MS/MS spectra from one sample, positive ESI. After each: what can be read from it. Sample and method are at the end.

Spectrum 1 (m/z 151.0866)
106.065 54 C7H8N+
107.068 5
107.960 3
108.068 14
114.971 4
123.092 30 C7H11N2+
124.076 40 C7H10NO+
125.079 4
128.987 13
129.986 8
133.076 14
134.060 7 C8H8NO+
136.063 3
151.086 100 precursor
Identity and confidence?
Likely formula C8H10N2O ([M+H]+, ion C8H11N2O+). (p = 0.94). Elutes at 0.5 min.

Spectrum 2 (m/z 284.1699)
87.045 38 C4H7O2+
89.060 68 C4H9O2+
103.039 55 C4H7O3+
103.076 100 C5H11O2+
117.055 87 C5H9O3+
133.086 59
147.102 43 C7H15O3+
149.071 100
150.074 21
167.081 55
183.076 27
207.116 32
239.149 41 C10H23O6+
267.144 39 C11H23O7+
Best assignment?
The ion is C11H26NO7+. Likely class: Carboxylic acids and derivatives. (p = 1.00). Elutes at 1.8 min.

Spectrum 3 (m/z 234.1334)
83.050 7 C5H7O+
88.077 6
89.061 6 C4H9O2+
100.077 4
101.060 12 C5H9O2+
111.044 31 C6H7O2+
129.055 17 C6H9O3+
155.072 40
156.076 5
173.081 72 C8H13O4+
174.087 7
199.100 6
217.107 100 C10H17O5+
218.111 12
Best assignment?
The ion is C10H20NO5+. (p = 1.00). Elutes at 1.2 min.

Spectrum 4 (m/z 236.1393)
88.040 6 C3H6NO2+
88.076 100 C4H10NO+
89.061 2
89.079 5
101.061 2
114.056 3
149.071 36 C8H9N2O+
150.077 2
155.070 4
183.915 3
201.922 3
203.941 3
213.922 10
236.140 9 precursor
What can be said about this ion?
Likely formula C12H17N3O2 ([M+H]+, ion C12H18N3O2+). (p = 0.95). Elutes at 0.8 min.
Possible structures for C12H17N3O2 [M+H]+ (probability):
- 0.23 N-(3-amino-4-methylphenyl)morpholine-4-carboxamide, Cc1ccc(NC(=O)N2CCOCC2)cc1N
- 0.05 N-(5-amino-2-methylphenyl)morpholine-4-carboxamide, Cc1ccc(N)cc1NC(=O)N1CCOCC1
- 0.72 something else

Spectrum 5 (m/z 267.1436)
87.045 14 C4H7O2+
89.060 100 C4H9O2+
90.064 6
99.045 5 C5H7O2+
103.039 19 C4H7O3+
103.076 20 C5H11O2+
107.071 4 C4H11O3+
117.055 26 C5H9O3+
133.086 59
151.097 5 C6H15O4+
161.081 7 C7H13O4+
177.112 7 C8H17O4+
192.077 5
239.149 15 C10H23O6+
Identity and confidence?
Likely formula C11H22O7 ([M+H]+, ion C11H23O7+). (p = 0.99). Elutes at 1.8 min.
Possible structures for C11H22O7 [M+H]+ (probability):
- 0.11 O=COCCOCCOCCOCCOCCO (in silico)
- 0.89 something else

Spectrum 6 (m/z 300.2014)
89.060 100 C4H9O2+ from *CCOCCO
90.063 6
107.071 3
123.093 3
133.086 59
134.089 5
177.112 19
178.118 2
195.125 3
239.149 4
243.088 3
283.147 2
283.175 49 C12H27O7+
284.178 8
Identity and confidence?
Best structure, with high confidence: Hexaethylene glycol, OCCOCCOCCOCCOCCOCCO (C12H26O7, [M+NH4]+). Likely class: Organooxygen compounds. (p = 0.93). Elutes at 1.5 min.
Possible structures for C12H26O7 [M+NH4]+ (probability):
- 0.93 Hexaethylene glycol, OCCOCCOCCOCCOCCOCCO
- 0.07 something else

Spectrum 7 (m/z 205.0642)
85.011 37 C4H5S+
85.029 31 C4H5O2+
102.038 100 C4H8NS+
102.055 56 C4H8NO2+
103.041 4
116.017 15 C4H6NOS+
116.107 6
145.049 6
162.021 5 C5H8NO3S+
179.000 4
188.037 14 C7H10NO3S+
194.953 5
199.990 9
205.064 30 precursor
What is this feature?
The ion is C7H13N2O3S+. Likely class: Carboxylic acids and derivatives. (p = 0.99). Elutes at 0.4 min.
Possible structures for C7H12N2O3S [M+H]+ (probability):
- 0.08 2-[(2-methyl-1,3-thiazolidine-4-carbonyl)amino]acetic acid, CC1NC(C(=O)NCC(=O)O)CS1
- 0.04 C=CSCC(N)C(=O)NCC(=O)O (in silico)
- 0.88 something else

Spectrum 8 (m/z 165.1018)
84.960 18
102.971 7
106.065 5 C7H8N+
120.081 100 C8H10N+
120.981 5
123.092 36 C7H11N2+
124.076 17 C7H10NO+
125.107 5
141.979 11
142.967 6
143.002 8
144.002 6
149.071 51 C8H9N2O+
165.102 30 precursor
Identity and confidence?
Likely formula C9H12N2O ([M+H]+, ion C9H13N2O+). (p = 0.95). Elutes at 0.6 min.

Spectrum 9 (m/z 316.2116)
81.070 6 C6H9+
84.081 4 C5H10N+
102.092 100 C5H12NO+
103.095 6
115.039 4 C5H7O3+
123.092 4
123.117 24 C9H15+
124.096 3
124.120 3
125.107 2
128.107 4
184.170 2
316.212 51 precursor
Annotation?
Likely formula C16H29NO5 ([M+H]+, ion C16H30NO5+). Likely class: Fatty Acyls. (p = 0.92). Elutes at 1.8 min.
Possible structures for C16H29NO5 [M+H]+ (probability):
- 0.11 COC(=O)CCC(=O)OCCN1C(C)(C)CC(O)CC1(C)C
- 0.03 CC1(C)CC(OC(=O)CCCC(=O)O)CC(C)(C)N1CCO (in silico)
- 0.03 COC(=O)CCC(=O)OC1CC(C)(C)N(CCO)C(C)(C)C1 (in silico)
- 0.83 something else

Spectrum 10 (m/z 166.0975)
96.081 2
106.065 4
121.076 11 C7H9N2+
123.092 4
124.076 8 C7H10NO+
130.982 3
134.047 2
144.997 6
149.071 100 C8H9N2O+
150.074 12
166.097 7 precursor
Identity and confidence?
The ion is C8H12N3O+. (p = 0.91). Elutes at 0.4 min.

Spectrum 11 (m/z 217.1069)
83.050 15 C5H7O+
89.060 8 C4H9O2+
101.060 12 C5H9O2+
111.044 45 C6H7O2+
127.075 6 C7H11O2+
129.055 25 C6H9O3+
141.000 5
155.070 100
156.074 11
173.081 68 C8H13O4+
174.084 7
194.943 6
199.097 8 C10H15O4+
217.107 72 precursor
What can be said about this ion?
The ion is C10H17O5+. (p = 0.99). Elutes at 1.7 min.

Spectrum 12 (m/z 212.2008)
81.071 11 C6H9+
83.087 7 C6H11+
88.076 42 C4H10NO+
93.046 4
94.053 9
97.066 2 C6H9O+
114.056 2
114.128 22 C7H16N+
130.124 3 C7H16NO+
167.071 2
192.933 2
196.173 5
208.962 4
212.201 100 precursor
What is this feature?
The ion is C13H26NO+. (p = 0.99). Elutes at 0.9 min.

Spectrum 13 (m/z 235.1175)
83.050 12 C5H7O+
89.060 9 C4H9O2+
101.060 36 C5H9O2+
107.071 5 C4H11O3+
111.044 49 C6H7O2+
129.055 32 C6H9O3+
147.065 11 C6H11O4+
155.070 55
156.074 6
173.081 100 C8H13O4+
174.084 12
199.096 7 C10H15O4+
217.107 53 C10H17O5+
218.110 9
Annotation?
Likely formula C10H18O6 ([M+H]+, ion C10H19O6+). Likely class: Hydroxy acids and derivatives. (p = 0.99). Elutes at 1.8 min.
Possible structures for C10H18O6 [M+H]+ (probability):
- 0.52 6-[2-(2-hydroxyethoxy)ethoxy]-6-oxohexanoic acid, O=C(O)CCCCC(=O)OCCOCCO
- 0.18 bis(2-hydroxyethyl) hexanedioate, O=C(CCCCC(=O)OCCO)OCCO
- 0.30 something else

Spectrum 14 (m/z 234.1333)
83.050 6 C5H7O+
88.076 23
89.060 10 C4H9O2+
101.060 12 C5H9O2+
103.039 5 C4H7O3+
111.044 28 C6H7O2+
129.055 18 C6H9O3+
149.073 9
155.070 49
173.081 73 C8H13O4+
174.084 6
199.097 7 C10H15O4+
217.107 100 C10H17O5+
218.110 13
What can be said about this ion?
The ion is C10H20NO5+. (p = 1.00). Elutes at 0.7 min.

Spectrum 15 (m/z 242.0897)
81.071 1 C6H9+
100.077 3 C5H10NO+
102.092 1
105.035 1 C7H5O+
114.093 3
125.108 1
155.071 2
159.092 1 C10H11N2+
175.961 1
180.045 1
220.909 2
225.066 3 C11H10N2NaO2+
236.880 1
242.090 100 precursor
Identity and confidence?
The ion is C11H13N3NaO2+. Another ion of the same compound would help confirm this. (p = 0.98). Elutes at 1.9 min.

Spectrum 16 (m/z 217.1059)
83.050 14 C5H7O+
89.060 10 C4H9O2+
95.050 5 C6H7O+
101.060 13 C5H9O2+
111.044 47 C6H7O2+
129.055 26 C6H9O3+
141.000 7
155.070 88
156.074 11
173.081 80 C8H13O4+
174.084 9
199.096 8 C10H15O4+
200.043 6
217.106 100 precursor
Which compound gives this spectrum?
The ion is C10H17O5+. (p = 0.99). Elutes at 0.6 min.

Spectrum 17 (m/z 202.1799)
85.029 22 C4H5O2+
86.097 28 C5H12N+
102.092 38 C5H12NO+
103.096 3
114.092 18 C6H12NO+
120.103 3 C5H14NO2+
125.962 3
128.952 3
138.055 5
145.049 6
148.979 3
171.065 4
185.073 8
202.180 100 precursor
Best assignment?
The ion is C11H24NO2+. (p = 1.00). Elutes at 0.4 min.
Possible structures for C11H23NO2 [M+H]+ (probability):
- 0.11 4-Hydroxy-1-(2-hydroxyethyl)-2,2,6,6-tetramethylpiperidine, CC1(C)CC(O)CC(C)(C)N1CCO
- 0.89 something else

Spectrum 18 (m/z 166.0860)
84.960 3
103.054 4
120.081 100 C8H10N+ phenylalanine immonium
121.084 11
123.092 13
124.076 6 C7H10NO+
124.095 3
125.107 14
126.091 10
130.982 7
131.049 3
144.997 14
149.071 7
166.086 3 precursor
Best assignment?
Best structure, with high confidence: Phenylalanine, NC(Cc1ccccc1)C(=O)O (C9H11NO2, [M+H]+). Likely class: Carboxylic acids and derivatives. (p = 0.92). Elutes at 0.6 min.
Possible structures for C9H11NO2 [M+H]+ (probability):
- 0.92 Phenylalanine, NC(Cc1ccccc1)C(=O)O
- 0.08 something else

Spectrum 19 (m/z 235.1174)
88.076 20
101.060 20 C5H9O2+
111.044 33 C6H7O2+
129.055 24 C6H9O3+
155.070 62
173.081 85 C8H13O4+
174.084 16
183.912 12
201.922 13
203.938 16
213.923 60
217.107 100 C10H17O5+
218.111 25
231.932 13
Identity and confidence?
Likely formula C10H18O6 ([M+H]+, ion C10H19O6+). (p = 0.98). Elutes at 1.3 min.
Possible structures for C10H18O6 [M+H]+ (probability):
- 0.10 6-[2-(2-hydroxyethoxy)ethoxy]-6-oxohexanoic acid, O=C(O)CCCCC(=O)OCCOCCO
- 0.06 bis(2-hydroxyethyl) hexanedioate, O=C(CCCCC(=O)OCCO)OCCO
- 0.84 something else

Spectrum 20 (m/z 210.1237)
148.063 3
149.071 10 C8H9N2O+
160.063 4
168.102 2
175.086 78 C10H11N2O+
176.090 10
192.076 5
192.113 7 C10H14N3O+
193.097 100 C10H13N2O2+
194.101 13
210.124 30 precursor
Best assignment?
Likely formula C10H15N3O2 ([M+H]+, ion C10H16N3O2+). Likely class: Benzene and substituted derivatives. (p = 0.99). Elutes at 0.6 min.

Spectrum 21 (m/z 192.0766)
106.065 10 C7H8N+
107.074 4
121.076 8 C7H9N2+
132.044 4
134.047 18
135.044 11 C8H7O2+
147.055 28 C8H7N2O+
147.092 7
149.071 100 C8H9N2O+
150.075 10
175.050 48 C9H7N2O2+
176.054 6
188.924 4
192.077 76 precursor
What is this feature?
The ion is C9H10N3O2+. (p = 1.00). Elutes at 0.8 min.

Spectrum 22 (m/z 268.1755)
87.045 43 C4H7O2+
89.060 96 C4H9O2+
103.039 100 C4H7O3+
103.076 51 C5H11O2+
121.087 17 C5H13O3+
131.071 16 C6H11O3+
133.086 77
136.062 64
207.124 27 C9H19O5+
216.894 27
234.091 44
244.889 45
253.132 44
253.169 15
What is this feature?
The ion is C11H26NO6+. (p = 0.97). Elutes at 1.0 min.

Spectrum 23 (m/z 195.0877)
89.060 20
114.128 2
133.086 5
135.044 4
135.055 20 C7H7N2O+
144.997 2
161.034 10
172.992 4
178.061 100 C8H8N3O2+
179.065 11
195.089 4 precursor
Annotation?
The ion is C8H11N4O2+. (p = 1.00). Elutes at 0.6 min.

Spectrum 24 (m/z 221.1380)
84.961 23
89.060 100 C4H9O2+
90.978 13
95.050 8 C6H7O+
102.093 12
119.049 25 C8H7O+
120.982 10
123.119 14 C9H15+
133.088 41
149.107 35
163.041 15
178.123 20
206.093 33
211.042 12
Which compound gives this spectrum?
Likely formula C10H20O5 ([M+H]+, ion C10H21O5+). (p = 0.94). Elutes at 1.5 min.
Possible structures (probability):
- 0.24 15-Crown-5, C1COCCOCCOCCOCCO1 as [M+H]+
- 0.14 pentaethylene glycol, OCCOCCOCCOCCOCCO as [M+H-H2O]+
- 0.03 1,2,5,8,11-pentaoxacyclopentadecane, C1CCOOCCOCCOCCOC1 as [M+H]+
- 0.59 something else

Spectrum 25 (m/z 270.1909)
89.060 68 C4H9O2+
90.063 3
103.076 100 C5H11O2+ from *CCOCCOC
104.079 6
123.092 12
133.086 42
134.089 4
147.101 30 C7H15O3+ from *CCOCCOCCOC
148.105 3
165.112 3
177.112 8 C8H17O4+
209.138 3
253.164 64 C11H25O6+
254.168 10
What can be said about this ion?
Best structure, with high confidence: 2,5,8,11,14-Pentaoxahexadecan-16-ol, COCCOCCOCCOCCOCCO (C11H24O6, [M+NH4]+). Likely class: Organooxygen compounds. (p = 0.95). Elutes at 1.7 min.
Possible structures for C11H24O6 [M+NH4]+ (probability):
- 0.95 2,5,8,11,14-Pentaoxahexadecan-16-ol, COCCOCCOCCOCCOCCO
- 0.05 something else

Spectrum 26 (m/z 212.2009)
81.070 3 C6H9+
83.087 3 C6H11+
88.076 8 C4H10NO+
93.046 1
94.053 2
112.112 3 C7H14N+
114.128 5 C7H16N+
130.123 9 C7H16NO+
131.127 1
167.071 1
212.201 100 precursor
What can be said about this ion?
Likely formula C13H25NO ([M+H]+, ion C13H26NO+). (p = 0.98). Elutes at 1.4 min.
Possible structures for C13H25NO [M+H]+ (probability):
- 0.15 N-cyclohexyl-N,4-dimethylpentanamide, CC(C)CCC(=O)N(C)C1CCCCC1
- 0.85 something else

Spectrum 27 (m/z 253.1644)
87.044 4
89.060 76 C4H9O2+
90.063 5
103.076 100 C5H11O2+
104.079 7
107.071 3
133.086 33
134.089 3
147.101 17 C7H15O3+
177.112 5 C8H17O4+
209.138 2
253.164 10 precursor
What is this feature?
The ion is C11H25O6+. Likely class: Organooxygen compounds. (p = 1.00). Elutes at 1.7 min.

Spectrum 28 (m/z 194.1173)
89.060 17
107.049 3 C7H7O+
133.086 5
135.044 53 C8H7O2+
136.048 5
141.972 3
149.073 4
170.973 5
172.953 4
172.994 3
177.066 9
178.063 8
188.924 4
194.117 100 precursor
Annotation?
The ion is C11H16NO2+. (p = 0.98). Elutes at 0.9 min.

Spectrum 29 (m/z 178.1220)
88.023 5
91.055 15 C7H7+
103.040 8
119.049 47 C8H7O+
123.093 10
133.076 5
137.073 4
155.975 5
156.982 6
161.073 4
163.050 10
172.952 22
174.985 12
178.125 100 precursor
What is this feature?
The ion is C11H16NO+. (p = 1.00). Elutes at 0.8 min.
Possible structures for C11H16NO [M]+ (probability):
- 0.30 (2-formylphenyl)methyl-trimethylazanium, C[N+](C)(C)Cc1ccccc1C=O
- 0.16 trimethyl-(4-methylbenzoyl)azanium, Cc1ccc(C(=O)[N+](C)(C)C)cc1
- 0.05 (3-formylphenyl)methyl-trimethylazanium, C[N+](C)(C)Cc1cccc(C=O)c1
- 0.04 [(E)-2-(4-hydroxyphenyl)ethenyl]-trimethylazanium, C[N+](C)(C)C=Cc1ccc(O)cc1
- 0.45 something else

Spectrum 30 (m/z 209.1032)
147.055 4
149.071 25 C8H9N2O+
150.075 2
175.050 10
192.076 100 C9H10N3O2+
193.080 13
209.103 5 precursor
Which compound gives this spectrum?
The ion is C9H13N4O2+. (p = 1.00). Elutes at 0.8 min.

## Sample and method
Sample origin: Homo sapiens
MS platform: Q Exactive
Study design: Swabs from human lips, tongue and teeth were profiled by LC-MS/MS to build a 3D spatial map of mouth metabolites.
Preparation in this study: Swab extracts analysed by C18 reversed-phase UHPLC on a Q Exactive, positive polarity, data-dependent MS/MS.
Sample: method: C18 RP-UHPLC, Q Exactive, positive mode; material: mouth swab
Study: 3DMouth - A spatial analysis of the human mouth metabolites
Keywords: Human, Swab, Mouth, Teeth
